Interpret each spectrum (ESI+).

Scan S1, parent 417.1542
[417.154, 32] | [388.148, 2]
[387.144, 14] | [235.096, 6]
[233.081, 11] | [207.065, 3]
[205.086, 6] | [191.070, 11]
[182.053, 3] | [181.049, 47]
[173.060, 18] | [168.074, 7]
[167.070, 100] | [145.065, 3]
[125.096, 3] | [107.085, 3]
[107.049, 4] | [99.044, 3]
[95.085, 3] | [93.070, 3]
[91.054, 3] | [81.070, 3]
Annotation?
The ion is C22H25O8+. (p = 0.97). Retention time: 4.7 min.
Fragment ions: 107.049 = C7H7O+; 167.070 = C9H11O3+; 173.060 = C11H9O2+; 181.049 = C9H9O4+; 191.070 = C11H11O3+; 205.086 = C12H13O3+; 233.081 = C13H13O4+; 235.096 = C13H15O4+; 387.144 = C21H23O7+ (CH2O lost); 417.154 = precursor

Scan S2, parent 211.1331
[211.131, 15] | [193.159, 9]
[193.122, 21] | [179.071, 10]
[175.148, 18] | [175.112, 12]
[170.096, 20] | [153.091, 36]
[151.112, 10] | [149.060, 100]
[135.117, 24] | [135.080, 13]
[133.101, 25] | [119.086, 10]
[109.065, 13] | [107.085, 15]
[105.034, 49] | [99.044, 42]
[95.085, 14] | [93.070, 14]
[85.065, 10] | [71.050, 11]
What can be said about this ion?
The ion is C12H19O3+. (p = 0.99). Retention time: 4.7 min.
Fragment ions: 71.050 = C4H7O+; 85.065 = C5H9O+; 93.070 = C7H9+; 95.085 = C7H11+; 99.044 = C5H7O2+; 105.034 = C7H5O+; 107.085 = C8H11+; 109.065 = C7H9O+; 119.086 = C9H11+ (C3H8O3 lost); 133.101 = C10H13+ (C2H6O3 lost); 135.080 = C9H11O+ (C3H8O2 lost); 135.117 = C10H15+ (C2H4O3 lost); 149.060 = C9H9O2+ (C3H10O lost); 151.112 = C10H15O+ (C2H4O2 lost); 153.091 = C9H13O2+ (C3H6O lost); 175.112 = C12H15O+ (2 H2O lost); 193.122 = C12H17O2+ (H2O lost); 211.131 = precursor

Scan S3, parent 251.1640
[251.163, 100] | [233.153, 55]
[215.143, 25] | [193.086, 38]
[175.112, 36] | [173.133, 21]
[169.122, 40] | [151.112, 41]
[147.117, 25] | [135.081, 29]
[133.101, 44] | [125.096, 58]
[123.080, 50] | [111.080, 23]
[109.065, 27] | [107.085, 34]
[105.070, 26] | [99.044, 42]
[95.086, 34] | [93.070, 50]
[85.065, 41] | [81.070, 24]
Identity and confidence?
Likely formula C15H22O3 ([M+H]+, ion C15H23O3+). (p = 0.77). Retention time: 4.7 min.
Fragment ions: 81.070 = C6H9+; 85.065 = C5H9O+; 93.070 = C7H9+; 95.086 = C7H11+; 99.044 = C5H7O2+; 105.070 = C8H9+; 107.085 = C8H11+; 109.065 = C7H9O+; 111.080 = C7H11O+; 123.080 = C8H11O+; 125.096 = C8H13O+; 133.101 = C10H13+; 135.081 = C9H11O+; 147.117 = C11H15+; 151.112 = C10H15O+; 169.122 = C10H17O2+ (C5H6O lost); 173.133 = C13H17+ (C2H6O3 lost); 175.112 = C12H15O+ (C3H8O2 lost); 193.086 = C11H13O3+ (C4H10 lost); 215.143 = C15H19O+ (2 H2O lost); 233.153 = C15H21O2+ (H2O lost); 251.163 = precursor

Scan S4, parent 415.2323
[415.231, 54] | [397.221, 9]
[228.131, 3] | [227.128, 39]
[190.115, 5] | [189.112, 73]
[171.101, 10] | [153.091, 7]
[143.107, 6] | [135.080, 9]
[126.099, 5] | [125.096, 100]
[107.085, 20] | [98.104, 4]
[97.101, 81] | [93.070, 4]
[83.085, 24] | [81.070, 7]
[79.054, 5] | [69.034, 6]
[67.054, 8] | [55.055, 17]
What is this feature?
The ion is C21H35O8+. (p = 0.94). Retention time: 4.7 min.
Fragment ions: 55.055 = C4H7+; 67.054 = C5H7+; 69.034 = C4H5O+; 79.054 = C6H7+; 81.070 = C6H9+; 83.085 = C6H11+; 93.070 = C7H9+; 97.101 = C7H13+; 107.085 = C8H11+; 125.096 = C8H13O+; 135.080 = C9H11O+; 143.107 = C8H15O2+; 153.091 = C9H13O2+; 171.101 = C9H15O3+; 189.112 = C9H17O4+; 227.128 = C12H19O4+; 397.221 = C21H33O7+ (H2O lost); 415.231 = precursor

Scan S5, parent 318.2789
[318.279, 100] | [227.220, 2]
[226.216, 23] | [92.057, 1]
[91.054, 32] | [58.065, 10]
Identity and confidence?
The ion is C21H36NO+. Likely class: Benzene and substituted derivatives. (p = 1.00). Retention time: 4.8 min.
Fragment ions: 58.065 = C3H8N+; 91.054 = C7H7+; 226.216 = C14H28NO+ (C7H8 lost); 318.279 = precursor

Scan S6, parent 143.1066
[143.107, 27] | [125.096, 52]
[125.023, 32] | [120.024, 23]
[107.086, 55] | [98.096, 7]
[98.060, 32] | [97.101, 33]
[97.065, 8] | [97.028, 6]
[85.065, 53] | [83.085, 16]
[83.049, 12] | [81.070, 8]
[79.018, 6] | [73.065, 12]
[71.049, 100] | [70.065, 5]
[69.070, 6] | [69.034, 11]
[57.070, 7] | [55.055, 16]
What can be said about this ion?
The ion is C8H15O2+. (p = 1.00). Retention time: 4.8 min.
Fragment ions: 55.055 = C4H7+ (C4H8O2 lost); 57.070 = C4H9+ (C4H6O2 lost); 69.034 = C4H5O+ (C4H10O lost); 69.070 = C5H9+ (C3H6O2 lost); 71.049 = C4H7O+ (C4H8O lost); 73.065 = C4H9O+ (C4H6O lost); 81.070 = C6H9+ (C2H6O2 lost); 83.049 = C5H7O+ (C3H8O lost); 83.085 = C6H11+ (C2H4O2 lost); 85.065 = C5H9O+ (C3H6O lost); 97.065 = C6H9O+ (C2H6O lost); 97.101 = C7H13+ (CH2O2 lost); 107.086 = C8H11+ (2 H2O lost); 125.096 = C8H13O+ (H2O lost); 143.107 = precursor

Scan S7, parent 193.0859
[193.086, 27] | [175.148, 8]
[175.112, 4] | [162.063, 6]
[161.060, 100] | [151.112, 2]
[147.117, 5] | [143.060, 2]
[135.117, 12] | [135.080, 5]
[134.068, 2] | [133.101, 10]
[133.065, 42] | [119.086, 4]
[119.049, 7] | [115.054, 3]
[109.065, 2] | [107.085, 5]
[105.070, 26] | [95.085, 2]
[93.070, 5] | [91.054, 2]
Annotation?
The ion is C11H13O3+. (p = 1.00). Retention time: 4.8 min.
Fragment ions: 93.070 = C7H9+; 105.070 = C8H9+ (C3H4O3 lost); 107.085 = C8H11+ (C3H2O3 lost); 119.049 = C8H7O+ (C3H6O2 lost); 119.086 = C9H11+ (C2H2O3 lost); 133.065 = C9H9O+ (C2H4O2 lost); 135.080 = C9H11O+ (C2H2O2 lost); 161.060 = C10H9O2+ (CH4O lost); 193.086 = precursor

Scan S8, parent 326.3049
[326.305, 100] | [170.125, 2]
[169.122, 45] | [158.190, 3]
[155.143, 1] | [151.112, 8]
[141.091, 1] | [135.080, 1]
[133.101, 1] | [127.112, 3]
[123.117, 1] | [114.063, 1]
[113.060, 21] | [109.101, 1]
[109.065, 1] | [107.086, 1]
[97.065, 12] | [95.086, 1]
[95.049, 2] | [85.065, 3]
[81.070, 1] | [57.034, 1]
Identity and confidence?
The ion is C20H40NO2+. (p = 0.97). Retention time: 4.8 min.
Fragment ions: 85.065 = C5H9O+; 97.065 = C6H9O+; 113.060 = C6H9O2+; 127.112 = C8H15O+; 151.112 = C10H15O+; 158.190 = C10H24N+; 169.122 = C10H17O2+; 326.305 = precursor

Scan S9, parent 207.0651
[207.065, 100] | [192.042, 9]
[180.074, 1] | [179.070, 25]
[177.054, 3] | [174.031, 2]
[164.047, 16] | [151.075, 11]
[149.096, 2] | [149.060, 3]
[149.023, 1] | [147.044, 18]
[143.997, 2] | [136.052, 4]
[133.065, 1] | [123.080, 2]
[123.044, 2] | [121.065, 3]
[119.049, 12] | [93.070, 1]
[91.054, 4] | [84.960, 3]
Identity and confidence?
Likely formula C11H10O4 ([M+H]+, ion C11H11O4+). (p = 0.97). Retention time: 4.8 min.
Fragment ions: 91.054 = C7H7+; 93.070 = C7H9+; 119.049 = C8H7O+ (C3H4O3 lost); 121.065 = C8H9O+ (C3H2O3 lost); 123.044 = C7H7O2+ (C4H4O2 lost); 123.080 = C8H11O+ (C3O3 lost); 133.065 = C9H9O+ (C2H2O3 lost); 136.052 = C8H8O2+•; 147.044 = C9H7O2+ (C2H4O2 lost); 149.023 = C8H5O3+ (C3H6O lost); 149.060 = C9H9O2+ (C2H2O2 lost); 151.075 = C9H11O2+ (C2O2 lost); 164.047 = C9H8O3+•; 174.031 = C10H6O3+•; 177.054 = C10H9O3+ (CH2O lost); 179.070 = C10H11O3+ (CO lost); 192.042 = C10H8O4+•; 207.065 = precursor

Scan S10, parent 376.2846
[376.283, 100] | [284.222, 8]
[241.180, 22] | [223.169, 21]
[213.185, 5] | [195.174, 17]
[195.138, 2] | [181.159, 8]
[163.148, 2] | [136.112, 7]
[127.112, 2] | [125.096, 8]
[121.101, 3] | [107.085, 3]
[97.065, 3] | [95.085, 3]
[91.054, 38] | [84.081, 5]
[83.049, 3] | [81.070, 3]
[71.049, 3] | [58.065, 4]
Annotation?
The ion is C23H38NO3+. (p = 0.99). Retention time: 4.9 min.
Fragment ions: 58.065 = C3H8N+; 71.049 = C4H7O+; 81.070 = C6H9+; 83.049 = C5H7O+; 84.081 = C5H10N+; 91.054 = C7H7+; 95.085 = C7H11+; 97.065 = C6H9O+; 107.085 = C8H11+; 121.101 = C9H13+; 125.096 = C8H13O+; 127.112 = C8H15O+; 136.112 = C9H14N+; 163.148 = C12H19+; 181.159 = C12H21O+; 195.138 = C12H19O2+; 195.174 = C13H23O+; 213.185 = C13H25O2+; 223.169 = C14H23O2+; 241.180 = C14H25O3+; 284.222 = C16H30NO3+ (C7H8 lost); 376.283 = precursor

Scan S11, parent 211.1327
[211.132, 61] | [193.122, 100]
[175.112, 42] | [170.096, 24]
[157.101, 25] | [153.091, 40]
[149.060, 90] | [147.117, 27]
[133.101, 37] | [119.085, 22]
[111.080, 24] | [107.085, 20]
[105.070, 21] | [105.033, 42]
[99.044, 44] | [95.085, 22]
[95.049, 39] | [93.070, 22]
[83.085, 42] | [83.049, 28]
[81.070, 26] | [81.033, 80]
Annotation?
The ion is C12H19O3+. (p = 1.00). Retention time: 4.9 min.
Fragment ions: 81.033 = C5H5O+; 81.070 = C6H9+; 83.049 = C5H7O+; 83.085 = C6H11+; 93.070 = C7H9+; 95.049 = C6H7O+; 95.085 = C7H11+; 99.044 = C5H7O2+; 105.033 = C7H5O+; 105.070 = C8H9+; 107.085 = C8H11+; 111.080 = C7H11O+; 119.085 = C9H11+ (C3H8O3 lost); 133.101 = C10H13+ (C2H6O3 lost); 147.117 = C11H15+ (CH2O2 + H2O lost); 149.060 = C9H9O2+ (C3H10O lost); 153.091 = C9H13O2+ (C3H6O lost); 157.101 = C12H13+ (3 H2O lost); 175.112 = C12H15O+ (2 H2O lost); 193.122 = C12H17O2+ (H2O lost); 211.132 = precursor

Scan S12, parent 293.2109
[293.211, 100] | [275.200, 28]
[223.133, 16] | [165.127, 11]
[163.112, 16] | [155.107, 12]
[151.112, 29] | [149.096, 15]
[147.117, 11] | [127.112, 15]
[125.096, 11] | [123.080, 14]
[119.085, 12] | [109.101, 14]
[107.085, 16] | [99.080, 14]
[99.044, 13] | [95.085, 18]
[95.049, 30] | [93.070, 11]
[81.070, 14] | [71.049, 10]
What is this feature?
The ion is C18H29O3+. (p = 1.00). Retention time: 4.9 min.
Fragment ions: 71.049 = C4H7O+; 81.070 = C6H9+; 93.070 = C7H9+; 95.049 = C6H7O+; 95.085 = C7H11+; 99.044 = C5H7O2+; 99.080 = C6H11O+; 107.085 = C8H11+; 109.101 = C8H13+; 119.085 = C9H11+; 123.080 = C8H11O+; 125.096 = C8H13O+; 127.112 = C8H15O+; 147.117 = C11H15+; 149.096 = C10H13O+; 151.112 = C10H15O+; 155.107 = C9H15O2+; 163.112 = C11H15O+; 165.127 = C11H17O+; 223.133 = C13H19O3+ (C5H10 lost); 275.200 = C18H27O2+ (H2O lost); 293.211 = precursor

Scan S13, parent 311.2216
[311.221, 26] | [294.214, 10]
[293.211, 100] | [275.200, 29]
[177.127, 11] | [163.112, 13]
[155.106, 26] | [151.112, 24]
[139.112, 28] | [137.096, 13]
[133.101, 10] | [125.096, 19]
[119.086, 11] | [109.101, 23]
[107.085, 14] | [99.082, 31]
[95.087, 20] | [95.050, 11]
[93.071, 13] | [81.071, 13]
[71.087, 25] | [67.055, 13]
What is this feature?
The ion is C18H31O4+. (p = 1.00). Retention time: 4.9 min.
Fragment ions: 107.085 = C8H11+; 109.101 = C8H13+; 119.086 = C9H11+; 125.096 = C8H13O+; 133.101 = C10H13+; 137.096 = C9H13O+; 139.112 = C9H15O+; 151.112 = C10H15O+; 155.106 = C9H15O2+; 163.112 = C11H15O+; 177.127 = C12H17O+; 275.200 = C18H27O2+ (2 H2O lost); 293.211 = C18H29O3+ (H2O lost); 311.221 = precursor

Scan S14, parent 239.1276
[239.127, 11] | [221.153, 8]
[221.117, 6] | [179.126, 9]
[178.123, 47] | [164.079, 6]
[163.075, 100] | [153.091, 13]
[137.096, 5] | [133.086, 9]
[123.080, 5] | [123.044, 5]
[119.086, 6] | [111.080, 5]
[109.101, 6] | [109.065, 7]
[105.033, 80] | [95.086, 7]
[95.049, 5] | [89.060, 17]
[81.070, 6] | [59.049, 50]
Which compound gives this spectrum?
Likely formula C13H18O4 ([M+H]+, ion C13H19O4+). (p = 0.93). Retention time: 4.9 min.
Fragment ions: 59.049 = C3H7O+; 81.070 = C6H9+; 89.060 = C4H9O2+; 95.049 = C6H7O+; 95.086 = C7H11+; 105.033 = C7H5O+; 109.065 = C7H9O+; 109.101 = C8H13+; 111.080 = C7H11O+; 119.086 = C9H11+; 123.044 = C7H7O2+; 123.080 = C8H11O+; 133.086 = C6H13O3+; 137.096 = C9H13O+; 153.091 = C9H13O2+ (C4H6O2 lost); 163.075 = C10H11O2+ (C3H8O2 lost); 221.117 = C13H17O3+ (H2O lost); 239.127 = precursor

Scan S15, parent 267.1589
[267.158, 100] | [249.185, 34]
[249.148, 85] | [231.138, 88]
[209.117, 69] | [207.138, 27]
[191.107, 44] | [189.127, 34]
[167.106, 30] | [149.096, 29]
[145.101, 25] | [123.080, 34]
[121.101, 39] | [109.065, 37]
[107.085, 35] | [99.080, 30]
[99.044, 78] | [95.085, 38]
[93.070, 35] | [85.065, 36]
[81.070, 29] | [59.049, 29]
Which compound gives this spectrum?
The ion is C15H23O4+. (p = 1.00). Retention time: 4.9 min.
Fragment ions: 59.049 = C3H7O+; 81.070 = C6H9+; 85.065 = C5H9O+; 93.070 = C7H9+; 95.085 = C7H11+; 99.044 = C5H7O2+; 99.080 = C6H11O+; 107.085 = C8H11+; 109.065 = C7H9O+; 121.101 = C9H13+; 123.080 = C8H11O+; 145.101 = C11H13+; 149.096 = C10H13O+; 167.106 = C10H15O2+; 189.127 = C13H17O+ (C2H6O3 lost); 191.107 = C12H15O2+ (C3H8O2 lost); 207.138 = C13H19O2+ (C2H4O2 lost); 209.117 = C12H17O3+ (C3H6O lost); 231.138 = C15H19O2+ (2 H2O lost); 249.148 = C15H21O3+ (H2O lost); 267.158 = precursor

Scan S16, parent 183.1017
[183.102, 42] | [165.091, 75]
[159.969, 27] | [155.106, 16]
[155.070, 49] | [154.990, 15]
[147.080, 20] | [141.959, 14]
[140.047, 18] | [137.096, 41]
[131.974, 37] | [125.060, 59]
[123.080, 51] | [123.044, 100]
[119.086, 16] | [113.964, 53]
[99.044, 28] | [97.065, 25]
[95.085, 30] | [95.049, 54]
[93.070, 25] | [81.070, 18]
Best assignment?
The ion is C10H15O3+. (p = 1.00). Retention time: 4.9 min.
Fragment ions: 81.070 = C6H9+; 93.070 = C7H9+ (C3H6O3 lost); 95.049 = C6H7O+ (C4H8O2 lost); 95.085 = C7H11+ (C3H4O3 lost); 97.065 = C6H9O+ (C4H6O2 lost); 99.044 = C5H7O2+ (C5H8O lost); 119.086 = C9H11+ (CH2O2 + H2O lost); 123.044 = C7H7O2+ (C3H8O lost); 123.080 = C8H11O+ (C2H4O2 lost); 125.060 = C7H9O2+ (C3H6O lost); 137.096 = C9H13O+ (CH2O2 lost); 140.047 = C7H8O3+•; 147.080 = C10H11O+ (2 H2O lost); 155.070 = C8H11O3+ (C2H4 lost); 155.106 = C9H15O2+ (CO lost); 165.091 = C10H13O2+ (H2O lost); 183.102 = precursor

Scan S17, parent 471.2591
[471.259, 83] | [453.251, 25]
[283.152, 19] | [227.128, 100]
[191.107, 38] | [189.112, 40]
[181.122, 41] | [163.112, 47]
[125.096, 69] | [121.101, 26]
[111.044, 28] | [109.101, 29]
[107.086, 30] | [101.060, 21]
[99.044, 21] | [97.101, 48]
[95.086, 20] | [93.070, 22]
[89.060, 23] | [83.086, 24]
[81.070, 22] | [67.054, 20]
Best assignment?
Ion formula probably C24H39O9+. (p = 0.89). Retention time: 4.9 min.
Fragment ions: 67.054 = C5H7+; 81.070 = C6H9+; 83.086 = C6H11+; 89.060 = C4H9O2+; 93.070 = C7H9+; 95.086 = C7H11+; 97.101 = C7H13+; 99.044 = C5H7O2+; 101.060 = C5H9O2+; 107.086 = C8H11+; 109.101 = C8H13+; 111.044 = C6H7O2+; 121.101 = C9H13+; 125.096 = C8H13O+; 163.112 = C11H15O+; 181.122 = C11H17O2+; 189.112 = C9H17O4+; 191.107 = C12H15O2+; 227.128 = C12H19O4+; 471.259 = precursor

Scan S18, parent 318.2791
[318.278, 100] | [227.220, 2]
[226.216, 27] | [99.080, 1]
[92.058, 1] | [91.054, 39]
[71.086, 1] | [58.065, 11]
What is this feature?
The ion is C21H36NO+. (p = 1.00). Retention time: 5.0 min.
Fragment ions: 58.065 = C3H8N+; 91.054 = C7H7+; 226.216 = C14H28NO+ (C7H8 lost); 318.278 = precursor

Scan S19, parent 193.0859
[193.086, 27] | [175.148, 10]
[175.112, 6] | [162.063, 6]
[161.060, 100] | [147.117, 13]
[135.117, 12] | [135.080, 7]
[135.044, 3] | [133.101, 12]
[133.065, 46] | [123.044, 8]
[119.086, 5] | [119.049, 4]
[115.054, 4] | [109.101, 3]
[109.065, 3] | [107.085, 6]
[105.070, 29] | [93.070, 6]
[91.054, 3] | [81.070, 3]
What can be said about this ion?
The ion is C11H13O3+. (p = 1.00). Retention time: 5.0 min.
Fragment ions: 93.070 = C7H9+; 105.070 = C8H9+ (C3H4O3 lost); 107.085 = C8H11+ (C3H2O3 lost); 119.086 = C9H11+ (C2H2O3 lost); 123.044 = C7H7O2+ (C4H6O lost); 133.065 = C9H9O+ (C2H4O2 lost); 135.080 = C9H11O+ (C2H2O2 lost); 161.060 = C10H9O2+ (CH4O lost); 193.086 = precursor

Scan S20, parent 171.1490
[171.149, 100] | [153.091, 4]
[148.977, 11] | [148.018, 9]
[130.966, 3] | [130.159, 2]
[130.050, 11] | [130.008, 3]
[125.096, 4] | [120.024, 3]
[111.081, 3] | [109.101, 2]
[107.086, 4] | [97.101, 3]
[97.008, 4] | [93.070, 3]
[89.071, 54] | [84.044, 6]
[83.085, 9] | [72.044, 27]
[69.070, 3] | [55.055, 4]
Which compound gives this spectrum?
Likely formula C9H18N2O ([M+H]+, ion C9H19N2O+). (p = 0.90). Retention time: 5.0 min.
Candidates for C9H18N2O [M+H]+, with the chance of each: 14% 3-Cyclohexyl-1,1-dimethylurea, CN(C)C(=O)NC1CCCCC1; 86% not listed
Fragment ions: 55.055 = C4H7+; 69.070 = C5H9+; 72.044 = C3H6NO+ (C6H13N lost); 83.085 = C6H11+ (C3H8N2O lost); 84.044 = C4H6NO+ (C5H13N lost); 89.071 = C3H9N2O+ (C6H10 lost); 93.070 = C7H9+ (C2H10N2O lost); 97.101 = C7H13+ (C2H6N2O lost); 107.086 = C8H11+ (CH8N2O lost); 109.101 = C8H13+ (CH6N2O lost); 111.081 = C7H11O+ (C2H8N2 lost); 125.096 = C8H13O+ (CH6N2 lost); 171.149 = precursor

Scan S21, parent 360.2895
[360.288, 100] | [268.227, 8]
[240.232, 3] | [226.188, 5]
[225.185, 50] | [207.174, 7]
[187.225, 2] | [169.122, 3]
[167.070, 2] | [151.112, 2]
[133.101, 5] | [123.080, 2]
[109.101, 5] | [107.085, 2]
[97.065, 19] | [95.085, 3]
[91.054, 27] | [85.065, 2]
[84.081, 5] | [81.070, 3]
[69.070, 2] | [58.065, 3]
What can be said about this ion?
The ion is C23H38NO2+. (p = 0.99). Retention time: 5.0 min.
Fragment ions: 58.065 = C3H8N+; 81.070 = C6H9+; 84.081 = C5H10N+; 91.054 = C7H7+; 95.085 = C7H11+; 97.065 = C6H9O+; 109.101 = C8H13+; 133.101 = C10H13+; 169.122 = C10H17O2+; 207.174 = C14H23O+; 225.185 = C14H25O2+; 240.232 = C15H30NO+; 268.227 = C16H30NO2+ (C7H8 lost); 360.288 = precursor

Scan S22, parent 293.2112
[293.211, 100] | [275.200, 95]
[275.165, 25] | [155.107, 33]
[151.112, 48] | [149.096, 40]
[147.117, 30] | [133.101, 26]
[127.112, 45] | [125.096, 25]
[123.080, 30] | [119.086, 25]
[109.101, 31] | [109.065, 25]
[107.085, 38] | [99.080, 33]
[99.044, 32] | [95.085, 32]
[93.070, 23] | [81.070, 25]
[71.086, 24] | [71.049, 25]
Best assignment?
The ion is C18H29O3+. (p = 1.00). Retention time: 5.1 min.
Fragment ions: 71.049 = C4H7O+; 71.086 = C5H11+; 81.070 = C6H9+; 93.070 = C7H9+; 95.085 = C7H11+; 99.044 = C5H7O2+; 99.080 = C6H11O+; 107.085 = C8H11+; 109.065 = C7H9O+; 109.101 = C8H13+; 119.086 = C9H11+; 123.080 = C8H11O+; 125.096 = C8H13O+; 127.112 = C8H15O+; 133.101 = C10H13+; 147.117 = C11H15+; 149.096 = C10H13O+; 151.112 = C10H15O+; 155.107 = C9H15O2+; 275.200 = C18H27O2+ (H2O lost); 293.211 = precursor

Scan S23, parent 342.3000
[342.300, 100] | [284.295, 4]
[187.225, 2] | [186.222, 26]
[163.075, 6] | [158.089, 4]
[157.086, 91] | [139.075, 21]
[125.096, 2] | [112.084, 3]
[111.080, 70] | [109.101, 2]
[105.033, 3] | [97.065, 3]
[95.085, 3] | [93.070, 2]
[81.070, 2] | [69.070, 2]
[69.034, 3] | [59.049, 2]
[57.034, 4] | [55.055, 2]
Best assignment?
Ion formula probably C20H40NO3+. Another ion of the same compound would help confirm this. (p = 0.52). Retention time: 5.1 min.
Fragment ions: 57.034 = C3H5O+; 111.080 = C7H11O+; 139.075 = C8H11O2+; 157.086 = C8H13O3+; 186.222 = C12H28N+; 284.295 = C18H38NO+ (C2H2O2 lost); 342.300 = precursor

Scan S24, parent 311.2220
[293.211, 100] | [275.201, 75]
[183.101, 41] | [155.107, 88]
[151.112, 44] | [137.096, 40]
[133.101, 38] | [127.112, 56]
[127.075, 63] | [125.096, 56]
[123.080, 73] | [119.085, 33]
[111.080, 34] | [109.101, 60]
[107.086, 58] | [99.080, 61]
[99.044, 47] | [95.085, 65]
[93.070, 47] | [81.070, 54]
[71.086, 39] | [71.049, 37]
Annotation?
The ion is C18H31O4+. (p = 1.00). Retention time: 5.1 min.
Fragment ions: 71.049 = C4H7O+; 71.086 = C5H11+; 81.070 = C6H9+; 93.070 = C7H9+; 95.085 = C7H11+; 99.044 = C5H7O2+; 99.080 = C6H11O+; 107.086 = C8H11+; 109.101 = C8H13+; 111.080 = C7H11O+; 119.085 = C9H11+; 123.080 = C8H11O+; 125.096 = C8H13O+; 127.075 = C7H11O2+; 127.112 = C8H15O+; 133.101 = C10H13+; 137.096 = C9H13O+; 151.112 = C10H15O+; 155.107 = C9H15O2+; 183.101 = C10H15O3+; 275.201 = C18H27O2+ (2 H2O lost); 293.211 = C18H29O3+ (H2O lost)

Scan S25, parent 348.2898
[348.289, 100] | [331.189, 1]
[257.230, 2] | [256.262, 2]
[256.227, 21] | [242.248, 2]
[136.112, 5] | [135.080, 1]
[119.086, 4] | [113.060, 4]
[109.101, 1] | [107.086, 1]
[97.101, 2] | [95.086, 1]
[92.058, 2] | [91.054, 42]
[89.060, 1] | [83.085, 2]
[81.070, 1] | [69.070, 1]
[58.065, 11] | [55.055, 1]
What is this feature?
Likely formula C22H38NO2 ([M]+, ion C22H38NO2+). (p = 0.94). Retention time: 5.1 min.
Candidates for C22H38NO2 [M]+, with the chance of each: 19% C[N+](C)(CCCCCCCCCCCCC(=O)O)Cc1ccccc1 (in silico); 81% not listed
Fragment ions: 58.065 = C3H8N+; 83.085 = C6H11+; 91.054 = C7H7+; 113.060 = C6H9O2+; 119.086 = C9H11+; 136.112 = C9H14N+; 256.227 = C15H30NO2+ (C7H8 lost); 348.289 = precursor

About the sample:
Source given for the study: built environment
Mass spectrometer: Q Exactive
This injection: extract: 50% ethanol; setting: research building; material: metal surface swab; surface location: garbage_can; method: C18 positive ESI Q Exactive Plus
Title: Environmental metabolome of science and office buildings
Tags: built environment
Accession: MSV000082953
